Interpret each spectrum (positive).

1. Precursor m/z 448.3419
81.0699 11
91.0538 5 C7H7+
93.0709 5
95.0872 4
109.1010 8 C8H13+
119.0502 9
121.1010 4
123.0434 9 C7H7O2+
136.0759 100 C8H10NO+
137.0585 4
137.0776 7
147.0428 17
165.0546 93 C9H9O3+
166.0558 12
175.1476 5
182.0814 41 C9H12NO3+
183.0804 9 C13H11O+
187.0324 4
368.6837 5
-> [M+H]+ of C27H45NO4; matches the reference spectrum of O=C(CCCCCCCCCCCCCCCCC)NC(Cc1ccc(O)cc1)C(=O)O. Branching and double-bond position are not determined by this spectrum. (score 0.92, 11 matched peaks). Observed at 404 s.

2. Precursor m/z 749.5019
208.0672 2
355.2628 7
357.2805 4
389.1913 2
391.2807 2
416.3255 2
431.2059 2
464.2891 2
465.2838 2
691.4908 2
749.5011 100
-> No confident match or formula. Observed at 412 s.

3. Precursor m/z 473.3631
81.0703 8 C6H9+
107.0853 10 C8H11+
109.1019 8 C8H13+
121.1022 9 C9H13+
133.1017 12 C10H13+
135.1163 10 C10H15+
147.1166 18 C11H15+
149.1327 16 C11H17+
161.1331 13 C12H17+
163.1481 13 C12H19+
175.1482 12 C13H19+
195.1399 11
201.1650 13 C15H21+
207.1383 9 C13H19O2+
215.1805 18 C16H23+
229.1956 8 C17H25+
247.1697 19 C16H23O2+
261.1843 14 C17H25O2+
275.2018 9 C18H27O2+ (loss of C12H22O2)
307.1091 10
357.2791 100 C24H37O2+ (loss of C6H12O2)
358.2833 35
-> The ion is C30H49O4+. Class: Steroids and steroid derivatives. Confidence 0.99. Observed at 399 s.

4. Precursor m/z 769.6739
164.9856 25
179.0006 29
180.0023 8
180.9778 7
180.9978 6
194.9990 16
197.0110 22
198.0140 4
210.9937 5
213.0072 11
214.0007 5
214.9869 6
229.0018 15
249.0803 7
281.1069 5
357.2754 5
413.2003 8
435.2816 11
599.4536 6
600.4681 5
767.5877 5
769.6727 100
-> Unknown. Observed at 506 s.

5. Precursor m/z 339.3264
69.0704 44 C5H9+
79.0543 18 C6H7+
81.0704 45 C6H9+
83.0861 57 C6H11+
85.1017 29 C6H13+
93.0698 55 C7H9+
95.0854 52 C7H11+
97.0648 34 C6H9O+
97.1013 56 C7H13+
107.0854 81 C8H11+
109.1007 45 C8H13+
111.0817 24
111.1173 20 C8H15+
121.1011 100 C9H13+
125.0958 24 C8H13O+
135.1165 85 C10H15+
139.1115 27 C9H15O+
149.1334 69 C11H17+ (loss of C11H26O2)
153.1271 19 C10H17O+ (loss of C12H26O)
163.1472 32 C12H19+ (loss of C10H24O2)
177.1626 21 C13H21+ (loss of C9H22O2)
295.1967 17
-> C22H43O2+; most likely C22H42O2 as [M+H]+. No structure assigned. Confidence 0.74. Observed at 418 s.

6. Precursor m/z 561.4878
81.0703 27 C6H9+
83.0862 29 C6H11+
95.0856 52 C7H11+
97.1015 63 C7H13+
109.1014 54 C8H13+
111.1169 39 C8H15+
121.1012 34 C9H13+
123.1170 34 C9H15+
133.1012 44 C10H13+
135.1168 31 C10H15+
147.1164 48 C11H15+
149.1328 42 C11H17+
161.1325 46 C12H17+
163.1480 39 C12H19+
165.1273 36 C11H17O+
175.1481 43 C13H19+
179.1425 27 C12H19O+
245.2264 100 C18H29+
263.2376 86 C18H31O+
543.4774 28 C36H63O3+ (loss of H2O)
559.3945 37
561.4866 76 precursor
-> The ion is C36H65O4+. Class: Fatty Acyls. Confidence 1.00. Observed at 395 s.

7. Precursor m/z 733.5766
135.1165 11
149.1322 8 C11H17+
161.1315 4 C12H17+
163.1486 8 C12H19+
175.1479 5 C13H19+
181.1221 4 C11H17O2+
189.1653 4
195.1375 8 C12H19O2+
203.1816 4
209.1522 4
215.1800 4 C16H23+
221.1530 7 C14H21O2+
223.1696 4 C14H23O2+
235.1688 4 C15H23O2+
249.1846 7 C16H25O2+
263.2016 7
339.2685 8 C24H35O+
341.2814 8
357.2798 100 C24H37O2+
358.2832 27
359.2950 45 C24H39O2+
360.2969 11
-> Level 3: related to *OC1CCC2(C)C(C1)CC(O)C1C2CCC2(C)C(C(C)CCC(=O)O)CCC12 with * = one 22:6 acyl chain, with +C2H6 (+30.0470 Da). So [M+H]+ of C48H76O5. The formula is firmer than the structure. Observed at 515 s.

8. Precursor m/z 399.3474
69.0706 13 C5H9+
81.0699 24 C6H9+
83.0860 25 C6H11+
95.0861 53 C7H11+
97.1013 24 C7H13+
107.0858 28 C8H11+
109.1029 31
111.0806 16 C7H11O+
111.1169 12 C8H15+
117.0918 61 C6H13O2+
121.1015 45 C9H13+
125.0958 21 C8H13O+
135.1170 60 C10H15+
137.1324 14 C10H17+
139.1122 19 C9H15O+
149.1324 36 C11H17+
151.1512 14
163.1477 29 C12H19+
165.1629 21 C12H21+
177.1656 12
247.2419 70
265.2517 100 C18H33O+ (loss of C6H14O3)
-> C24H47O4+; most likely C24H46O4 as [M+H]+. No structure assigned. Confidence 0.95. Observed at 468 s.

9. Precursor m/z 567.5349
81.0704 10 C6H9+
95.0863 11 C7H11+
97.1003 19 C7H13+
107.0872 10
109.1013 20 C8H13+
111.0816 13
111.1168 14 C8H15+
121.1011 32 C9H13+
135.1167 55 C10H15+
149.1327 25 C11H17+
163.1485 21 C12H19+
177.1629 16 C13H21+
191.1803 12 C14H23+
247.2417 78 C18H31+
248.2472 21
257.2510 10
265.2523 100 C18H33O+
266.2587 19
282.2769 13
310.3144 12
311.2943 61 C20H39O2+
312.2973 12
-> The ion is C36H71O4+. Class: Fatty Acyls. Confidence 0.99. Observed at 484 s.

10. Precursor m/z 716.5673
95.0853 4
107.0866 3
121.1016 6 C9H13+
135.1177 5 C10H15+
264.2693 12 C18H34N+
272.2577 13 C16H34NO2+
282.2797 31 C18H36NO+
283.2852 3
300.2903 5 C18H38NO2+
323.2772 4
341.2806 6
414.2985 4
415.3067 7 C23H43O6+
416.3147 14
417.3195 6
518.4937 9 C34H64NO2+ (loss of C6H14O7)
519.4994 3
536.5038 100 C34H66NO3+ (loss of C6H12O6)
537.5073 40
538.5123 9
554.5139 28 C34H68NO4+ (loss of C6H10O5)
555.5155 10
-> C40H78NO9+; most likely C40H77NO9 as [M+H]+. No structure assigned. Class: Sphingolipids. Confidence 0.97. Observed at 501 s.

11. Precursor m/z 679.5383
95.0848 2
255.2116 3
293.1872 2
308.2953 6 C20H38NO+
312.2876 3
326.3091 8
358.2445 4
397.2711 2
447.3589 2
520.5115 7 C34H66NO2+ (loss of C2H10NO5P)
521.5176 4
536.5044 11 C34H66NO3+ (loss of C2H10NO4P)
537.5062 6
538.5189 100 C34H68NO3+ (loss of C2H8NO4P)
539.5247 37
540.5294 5
641.4683 2
643.4228 2
676.5659 3
677.5006 2
677.5704 2
-> [M+H]+ of PE-Cer 34:0;O3, C36H75N2O7P. Confidence 0.94. Observed at 482 s.

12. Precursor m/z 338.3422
69.0704 48 C5H9+
81.0704 46 C6H9+
83.0860 91 C6H11+
93.0702 53 C7H9+
95.0857 69 C7H11+
97.0651 44 C6H9O+
97.1014 100 C7H13+
100.0759 60 C5H10NO+
107.0857 54 C8H11+
109.1015 43 C8H13+
111.0803 51 C7H11O+
111.1168 34 C8H15+
114.0914 50 C6H12NO+
121.1013 71 C9H13+
125.0961 37 C8H13O+
135.1167 90 C10H15+
139.1117 35 C9H15O+ (loss of C13H29N)
149.1325 66 C11H17+ (loss of C11H27NO)
163.1481 36 C12H19+ (loss of C10H25NO)
303.3042 34 C22H39+ (loss of H2O + NH3)
321.3155 36 C22H41O+ (loss of NH3)
338.3417 65 precursor
-> The ion is C22H44NO+. Class: Fatty Acyls. Confidence 1.00. Observed at 475 s.
